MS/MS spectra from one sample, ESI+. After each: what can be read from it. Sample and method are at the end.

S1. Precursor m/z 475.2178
strong (>30%): 191.1428 [C13H19O+] 209.1534 [C13H21O2+] 227.1638 [C13H23O3+]
medium (5-30%): 107.0857 [C8H11+] 125.0960 [C8H13O+] 127.0391 [C6H7O3+] 163.1479 [C12H19+] 173.1323 [C13H17+]
weak (<5%): 85.0289 [C4H5O2+] 95.0858 [C7H11+] 97.1016 109.1012 [C8H13+] 121.1011 135.0805 147.1165 149.0959 149.1323 153.0906 [C9H13O2+]
Annotation: Composition C22H35O11+; not identified further. It comes off at 280 s.

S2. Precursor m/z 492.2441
strong (>30%): 85.0289 [C4H5O2+] 127.0389 [C6H7O3+] 133.1011 [C10H13+] 139.1115 [C9H15O+] 173.1323 [C13H17+] 191.1427 [C13H19O+] 209.1534 [C13H21O2+] 227.1638 [C13H23O3+]
medium (5-30%): 69.0340 [C4H5O+] 87.0080 [C3H3O3+] 95.0495 [C6H7O+] 95.0860 [C7H11+] 97.0288 [C5H5O2+] 97.0649 [C6H9O+] 99.0443 [C5H7O2+] 105.0185 [C3H5O4+] 107.0856 [C8H11+] 109.0285 [C6H5O2+] 109.0649 [C7H9O+] 109.1014 [C8H13+] 121.1012 [C9H13+] 123.0806 [C8H11O+] 131.0853 [C10H11+] 135.0805 [C9H11O+] 145.0493 [C6H9O4+] 147.1165 [C11H15+] 149.1324 [C11H17+] 153.0908 [C9H13O2+] 159.0285 [C6H7O5+] 163.1477 [C12H19+] 165.1272 [C11H17O+] 171.1014 [C9H15O3+] 231.0497 [C9H11O7+]
weak (<5%): 81.0339 [C5H5O+] 119.0856 [C9H11+] 135.1168
Annotation: Likely formula C22H34O11 ([M+NH4]+, ion C22H38NO11+). It comes off at 261 s.

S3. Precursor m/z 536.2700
strong (>30%): 209.1532 [C13H21O2+]
medium (5-30%): 99.0443 [C5H7O2+] 151.1116 [C10H15O+] 153.0906 [C9H13O2+] 167.1428 [C11H19O+] 173.1322 [C13H17+] 175.1479 [C13H19+] 191.1427 [C13H19O+] 227.1636 [C13H23O3+]
weak (<5%): 85.0289 [C4H5O2+] 95.0495 [C6H7O+] 127.0388 [C6H7O3+] 133.1008 [C10H13+] 145.0493 179.0479
Annotation: Likely formula C24H38O12 ([M+NH4]+, ion C24H42NO12+). It comes off at 252 s.

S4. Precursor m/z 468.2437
strong (>30%): 217.1221 [C14H17O2+] 235.1325 [C14H19O3+] 253.1430 [C14H21O4+]
medium (5-30%): 95.0859 [C7H11+] 121.0649 [C8H9O+] 147.1170 [C11H15+] 157.0859 [C8H13O3+] 159.0651 [C7H11O4+] 189.1274 [C13H17O+] 193.1222 [C12H17O2+] 199.1115 [C14H15O+] 207.1377 [C13H19O2+] 211.1326 [C12H19O3+] 229.1430 [C12H21O4+] 271.1537 [C14H23O5+] 289.1642 [C14H25O6+]
weak (<5%): 139.0751 [C8H11O2+] 143.0701 [C7H11O3+] 175.1118 [C12H15O+]
Annotation: Likely formula C20H34O11 ([M+NH4]+, ion C20H38NO11+). It comes off at 266 s.

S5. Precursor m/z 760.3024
strong (>30%): 205.0856 [C12H13O3+] 235.0957 [C13H15O4+] 265.1067 [C14H17O5+]
medium (5-30%): 167.0699 [C9H11O3+] 173.0597 [C11H9O2+] 217.0856 [C13H13O3+] 247.0967 [C14H15O4+] 327.1779 330.1082 351.1241 383.1465 401.1607 [C22H25O7+] 747.5682
weak (<5%): 56.0634 73.0022 100.9305 112.1259 156.0415 203.0711 298.2079 395.1212 465.4569
Annotation: C34H46O18, seen as [M+NH4]+. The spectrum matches Eleutheroside E, COc1cc(C2OCC3C(c4cc(OC)c(OC5OC(CO)C(O)C(O)C5O)c(OC)c4)OCC23)cc(OC)c1OC1OC(CO)C(O)C(O)C1O (MSI level 2). Stereochemistry is not determined. Compound class: Lignans, neolignans and related compounds > Lignan glycosides. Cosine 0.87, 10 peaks. It comes off at 244 s.

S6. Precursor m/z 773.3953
strong (>30%): 189.1271 [C13H17O+] 207.1376 [C13H19O2+] 225.1481 [C13H21O3+]
medium (5-30%): 133.1011 [C10H13+] 137.0959 [C9H13O+] 171.1165 [C13H15+]
weak (<5%): 161.1324 [C12H17+] 303.0490
Annotation: Composition C38H61O16+; not identified further. It comes off at 257 s.

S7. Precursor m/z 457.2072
strong (>30%): 133.1011 [C10H13+] 173.1323 [C13H17+] 191.1428 [C13H19O+]
medium (5-30%): 85.0289 [C4H5O2+] 105.0185 [C3H5O4+] 109.0287 [C6H5O2+] 109.0650 [C7H9O+] 109.1014 [C8H13+] 127.0390 [C6H7O3+] 135.0803 [C9H11O+] 145.0494 [C6H9O4+] 209.1534 [C13H21O2+]
weak (<5%): 97.0286 [C5H5O2+] 97.0650 99.0442 123.0804 [C8H11O+] 131.0856 [C10H11+] 147.1166 153.0912 159.0282 227.1648
Annotation: Composition C22H33O10+; not identified further. It comes off at 262 s.

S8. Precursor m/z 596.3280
strong (>30%): 348.2738 [C18H38NO5+] 596.3264 [C27H50NO13+ (precursor)]
medium (5-30%): 60.0451 [C2H6NO+] 85.0288 [C4H5O2+] 127.0389 [C6H7O3+] 294.2424 [C18H32NO2+] 303.0499 [C15H11O7+] 304.0525 312.2531 [C18H34NO3+] 330.2631 [C18H36NO4+] 552.3367 [C26H50NO11+ (loss of CO2)]
weak (<5%): 109.0286 145.0494 159.0286 231.0494 578.3130
Annotation: Likely formula C27H49NO13 ([M+H]+, ion C27H50NO13+). It comes off at 273 s.

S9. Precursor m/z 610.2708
strong (>30%): 143.0701 [C7H11O3+] 205.1221 [C13H17O2+] 215.1064 [C14H15O2+] 233.1168 [C14H17O3+] 251.1274 [C14H19O4+] 269.1379 [C14H21O5+]
medium (5-30%): 107.0858 [C8H11+] 125.0597 [C7H9O2+] 145.1013 [C11H13+] 151.0754 [C9H11O2+] 157.0859 [C8H13O3+] 163.1116 [C11H15O+] 173.0960 [C12H13O+] 177.1273 [C12H17O+] 187.1116 [C13H15O+] 191.1062 [C12H15O2+] 209.1170 [C12H17O3+] 223.1325 [C13H19O3+]
weak (<5%): 93.0702 97.0652 [C6H9O+] 105.0701 [C8H9+] 109.0652 119.0493 121.0649 137.0595 139.0754 [C8H11O2+] 147.1168 159.1166 [C12H15+] 197.0965
Annotation: Likely formula C26H40O15 ([M+NH4]+, ion C26H44NO15+). It comes off at 270 s.

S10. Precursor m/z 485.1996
strong (>30%): 333.0788 [C11H18NaO10+] 485.1986 [C21H34NaO11+ (precursor)]
medium (5-30%): 335.0946 [C11H20NaO10+] 355.1725 [C16H28NaO7+]
weak (<5%): 85.0288 [C4H5O2+] 163.0386 [C9H7O3+] 201.0369 [C6H10NaO6+] 331.0649
Annotation: Composition C21H34NaO11+; not identified further. It comes off at 269 s.

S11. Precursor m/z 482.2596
strong (>30%): 153.1272 [C10H17O+]
medium (5-30%): 85.0288 [C4H5O2+] 97.0287 [C5H5O2+] 131.0338 [C5H7O4+] 135.1167 [C10H15+] 145.0493 [C6H9O4+] 187.0963 [C9H15O4+]
weak (<5%): 127.0390 133.0495 [C5H9O4+] 243.0495 259.0806 355.0655
Annotation: Likely formula C21H36O11 ([M+NH4]+, ion C21H40NO11+). It comes off at 272 s.
Candidates for C21H36O11 [M+NH4]+, with the chance of each: C=CC1(C)CCC(C(C)(C)OC2OC(COC3OCC(O)(CO)C3O)C(O)C(O)C2O)O1: 0.13; CC1(C)C2CCC(O)(COC3OC(COC4OCC(O)(CO)C4O)C(O)C(O)C3O)C1C2: 0.04; CC1(C)OC2(C)CCC1CC2OC1OC(COC2OCC(O)(CO)C2O)C(O)C(O)C1O: 0.04; Linalool oxide D 3-[apiosyl-(1->6)-glucoside], C=CC1(C)CCC(OC2OC(COC3OCC(O)(CO)C3O)C(O)C(O)C2O)C(C)(C)O1: 0.04; none of these: 0.75

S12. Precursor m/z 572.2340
strong (>30%): 137.0596 [C8H9O2+] 163.0751 [C10H11O2+] 179.0700 [C10H11O3+] 345.1326 [C19H21O6+]
medium (5-30%): 191.0701 [C11H11O3+] 205.0857 [C12H13O3+] 235.0961 [C13H15O4+] 295.0957 [C18H15O4+] 297.1117 [C18H17O4+] 309.1117 [C19H17O4+] 311.1270 [C19H19O4+] 315.1221 [C18H19O5+] 327.1220
weak (<5%): 85.0288 153.0544 161.0597 175.0752 [C11H11O2+] 177.0911 [C11H13O2+] 279.1009 299.1266 [C18H19O4+] 329.1378 [C19H21O5+]
Annotation: Likely formula C26H34O13 ([M+NH4]+, ion C26H38NO13+). Class: Lignan glycosides. It comes off at 230 s.

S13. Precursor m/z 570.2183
strong (>30%): 137.0596 [C8H9O2+] 161.0595 [C10H9O2+] 162.0673 [C10H10O2+•] 201.0542 [C12H9O3+] 219.0648 [C12H11O4+] 323.0907 325.1064 343.1168 [C19H19O6+] 355.1168
medium (5-30%): 119.0492 [C8H7O+] 147.0439 [C9H7O2+] 149.0595 [C9H9O2+] 151.0753 [C9H11O2+] 163.0751 [C10H11O2+] 177.0546 [C10H9O3+] 179.0700 [C10H11O3+] 193.0493 [C10H9O4+] 195.0648 [C10H11O4+] 207.0654 [C11H11O4+] 231.0651 [C13H11O4+] 249.0753 [C13H13O5+] 293.0793 307.0954 [C19H15O4+] 337.1068
weak (<5%): 85.0288 133.0645 [C9H9O+] 182.0813 [C9H12NO3+] 265.0853 297.1117 [C18H17O4+] 305.0809 309.1111
Annotation: Likely formula C26H32O13 ([M+NH4]+, ion C26H36NO13+). It comes off at 239 s.
Candidates for C26H32O13 [M+NH4]+, with the chance of each: COc1cc(C=CC(=O)O)ccc1OC(CO)C(O)c1ccc(OC2OC(CO)C(O)C(O)C2O)c(OC)c1: 0.08; COc1cc(C(OC2OC(CO)C(O)C(O)C2O)C(CO)Oc2ccc(C=CC(=O)O)cc2OC)ccc1O (in silico): 0.05; none of these: 0.87

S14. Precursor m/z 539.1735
strong (>30%): 539.1712 [C23H32NaO13+ (precursor)]
medium (5-30%): 329.0836 [C12H18NaO9+] 477.1724 [C22H30NaO10+ (loss of CH2O3)]
weak (<5%): 185.0416 [C6H10NaO5+] 215.0668 232.0704 [C11H13NaO4+•] 233.0777 [C11H14NaO4+] 267.0836 [C11H16NaO6+] 311.0722 333.0787 [C11H18NaO10+] 395.1309 [C17H24NaO9+] 409.1830 [C19H30NaO8+] 437.1410 [C19H26NaO10+] 479.1517 [C21H28NaO11+ (loss of C2H4O2)] 508.1552 521.1588
Annotation: Likely formula C23H32O13 ([M+Na]+, ion C23H32NaO13+). Class: Saccharolipids. It comes off at 240 s.
Candidates for C23H32O13 [M+Na]+, with the chance of each: COc1cc(C=CCO)cc(OC)c1OC1OC(COC(=O)CC(C)(O)CC(=O)O)C(O)C(O)C1O: 0.44; COC(=O)CCc1ccc(OC)cc1OC1OC(COC(=O)CC(C)(O)CC(=O)O)C(O)C(O)C1O: 0.05; none of these: 0.51

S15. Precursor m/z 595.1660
strong (>30%): 325.0701 [C18H13O6+] 337.0698 [C19H13O6+] 355.0804 [C19H15O7+] 379.0805 391.0804 403.0804 409.0910 421.0908 427.1020 [C22H19O9+] 439.1015 457.1124 [C23H21O10+] 481.1122 [C25H21O10+]
medium (5-30%): 287.0546 [C15H11O6+] 295.0595 [C17H11O5+] 303.0494 307.0593 [C18H11O5+] 349.0700 361.0704 445.0912 [C25H17O8+] 463.1017 [C25H19O9+] 475.1228 487.1024 493.1109 [C26H21O10+] 499.1227 [C25H23O11+ (loss of C2H8O4)] 505.1127 [C27H21O10+ (loss of H10O5)] 511.1227 [C26H23O11+ (loss of CH8O4)] 523.1229 [C27H23O11+ (loss of H8O4)] 529.1338 541.1333 [C27H25O12+ (loss of 3 H2O)] 559.1440 [C27H27O13+ (loss of 2 H2O)] 577.1536
weak (<5%): 85.0287 [C4H5O2+] 365.1018 [C21H17O6+] 367.0787 375.0853 433.0905 [C24H17O8+]
Annotation: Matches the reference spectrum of Vicenin 2. Formula C27H30O15, ion [M+H]+, structure c1cc(-c2cc(=O)c3c(O)c(C4OC(CO)C(O)C(O)C4O)c(O)c(C4OC(CO)C(O)C(O)C4O)c3o2)ccc1O. Belongs to Flavonoids. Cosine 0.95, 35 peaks. It comes off at 232 s.

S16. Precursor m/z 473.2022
strong (>30%): 207.1376 [C13H19O2+]
medium (5-30%): 133.1011 [C10H13+] 189.1271 [C13H17O+] 225.1481 [C13H21O3+]
weak (<5%): 123.0440 [C7H7O2+] 127.0389 137.0960 161.1321 171.1166 [C13H15+]
Annotation: Composition C22H33O11+; not identified further. It comes off at 274 s.

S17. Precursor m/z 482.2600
strong (>30%): 81.0703 [C6H9+] 93.0702 [C7H9+] 97.0287 [C5H5O2+] 115.0390 [C5H7O3+] 133.0494 [C5H9O4+] 135.1166 [C10H15+] 137.1323 [C10H17+] 145.0493 [C6H9O4+] 179.0548 [C6H11O6+]
medium (5-30%): 71.0497 [C4H7O+] 73.0290 [C3H5O2+] 85.0288 [C4H5O2+] 85.0652 [C5H9O+] 95.0858 [C7H11+] 107.0858 [C8H11+] 127.0390 [C6H7O3+] 163.0598 [C6H11O5+] 223.0595 [C11H11O5+] 241.0703 [C11H13O6+] 259.0807 [C11H15O7+] 277.0908 [C11H17O8+] 295.1017 [C11H19O9+]
weak (<5%): 57.0342 [C3H5O+] 61.0291 [C2H5O2+] 69.0342 217.0709
Annotation: Likely formula C21H36O11 ([M+NH4]+, ion C21H40NO11+). It comes off at 250 s.

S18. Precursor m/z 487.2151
strong (>30%): 487.2144 [C21H36NaO11+ (precursor)]
medium (5-30%): 283.0416 [C10H12NaO8+] 333.0784 [C11H18NaO10+] 335.0943 [C11H20NaO10+] 357.1148 [C14H22NaO9+]
weak (<5%): 227.0890 [C9H16NaO5+] 357.0702 413.0676
Annotation: Likely formula C21H36O11 ([M+Na]+, ion C21H36NaO11+). It comes off at 271 s.

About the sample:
Source: Euonymus atropurpureus
Instrument: Orbitrap Fusion
Material: leaf
Setting: botanical garden, adult live plants
Study: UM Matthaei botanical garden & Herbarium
